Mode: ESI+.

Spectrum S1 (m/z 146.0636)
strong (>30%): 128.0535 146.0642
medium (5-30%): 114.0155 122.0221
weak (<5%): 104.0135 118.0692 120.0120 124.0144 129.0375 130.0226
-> Ion C6H12NOS+, likely [M+H]+ of C6H11NOS; structure open. Estimated probability 0.91. Observed at 2.2 min.
Fragment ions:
- m/z 146.0642 C6H12NOS+ precursor
- m/z 129.0375 C6H9OS+
- m/z 128.0535 C6H10NS+
- m/z 118.0692 C5H12NS+
Chance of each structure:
- 4-amino-3-methylsulfanylcyclopentane-1,2-diol, CSC1C(N)CC(O)C1O as [M+H-H2O]+, p=0.07
- CC1=NC(C)(C)CS1=O as [M+H]+ (in silico), p=0.03
- none of these, p=0.90

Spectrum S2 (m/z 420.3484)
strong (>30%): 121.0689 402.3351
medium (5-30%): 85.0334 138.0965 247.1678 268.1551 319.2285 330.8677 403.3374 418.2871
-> Ion C26H46NO3+, likely [M+H]+ of C26H45NO3; structure open. Estimated probability 0.94. Observed at 6.3 min.
Fragment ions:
- m/z 402.3351 C26H44NO2+
- m/z 319.2285 C20H31O3+
- m/z 247.1678 C16H23O2+
Chance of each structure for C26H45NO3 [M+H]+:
- 12-hydroxy-N-[2-(4-hydroxyphenyl)ethyl]octadecanamide, CCCCCCC(O)CCCCCCCCCCC(=O)NCCc1ccc(O)cc1, p=0.30
- CCCCCCCCCCCCCCCC(O)CC(=O)NCCc1ccc(O)cc1 (in silico), p=0.11
- none of these, p=0.59

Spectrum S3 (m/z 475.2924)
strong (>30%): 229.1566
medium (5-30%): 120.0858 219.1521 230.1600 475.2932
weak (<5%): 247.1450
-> Ion formula C25H39N4O5+; adduct and structure open. Estimated probability 1.00. Observed at 3.1 min.
Fragment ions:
- m/z 475.2932 C25H39N4O5+ precursor
- m/z 247.1450 C14H19N2O2+

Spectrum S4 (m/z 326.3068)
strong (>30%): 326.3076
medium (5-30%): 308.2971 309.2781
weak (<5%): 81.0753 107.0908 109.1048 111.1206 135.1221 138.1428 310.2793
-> Ion formula C20H40NO2+; adduct and structure open. Estimated probability 1.00. Observed at 6.8 min.
Fragment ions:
- m/z 326.3076 C20H40NO2+ precursor
- m/z 309.2781 C20H37O2+
- m/z 308.2971 C20H38NO+

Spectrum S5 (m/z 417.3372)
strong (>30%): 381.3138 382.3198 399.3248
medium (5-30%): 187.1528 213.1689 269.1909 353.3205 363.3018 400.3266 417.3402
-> Ion formula C27H45O3+; adduct and structure open. Class: Steroids and steroid derivatives. Estimated probability 1.00. Observed at 5.0 min.
Fragment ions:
- m/z 417.3402 C27H45O3+ precursor
- m/z 399.3248 C27H43O2+
- m/z 381.3138 C27H41O+
- m/z 353.3205 C26H41+
Chance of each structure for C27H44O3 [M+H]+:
- Secalciferol, C=C1CCC(O)CC1=CC=C1CCCC2(C)C1CCC2C(C)CCC(O)C(C)(C)O, p=0.25
- epoxy-7alpha-hydroxycholesterol, CC(CCC1OC1(C)C)C1CCC2C3C(O)C=C4CC(O)CCC4(C)C3CCC12C, p=0.19
- Calcitriol, C=C1C(=CC=C2CCCC3(C)C2CCC3C(C)CCCC(C)(C)O)CC(O)CC1O, p=0.18
- Tacalcitol, C=C1C(=CC=C2CCCC3(C)C2CCC3C(C)CCC(O)C(C)C)CC(O)CC1O, p=0.10
- none of these, p=0.28

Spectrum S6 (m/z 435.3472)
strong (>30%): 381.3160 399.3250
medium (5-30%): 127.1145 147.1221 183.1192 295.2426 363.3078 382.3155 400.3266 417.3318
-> Ion formula C27H47O4+; adduct and structure open. Estimated probability 0.99. Observed at 4.6 min.
Fragment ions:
- m/z 399.3250 C27H43O2+
- m/z 381.3160 C27H41O+
- m/z 363.3078 C27H39+

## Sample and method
Organism or sample type: Homo sapiens
Mass spectrometer: impact
Method: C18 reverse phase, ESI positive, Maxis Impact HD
Material: feces
Clinical group: healthy
Time: day 14
Extract: ethanol-water (9:1)
Study: Malawi Legume Study
Tags: Stool, metabolomics
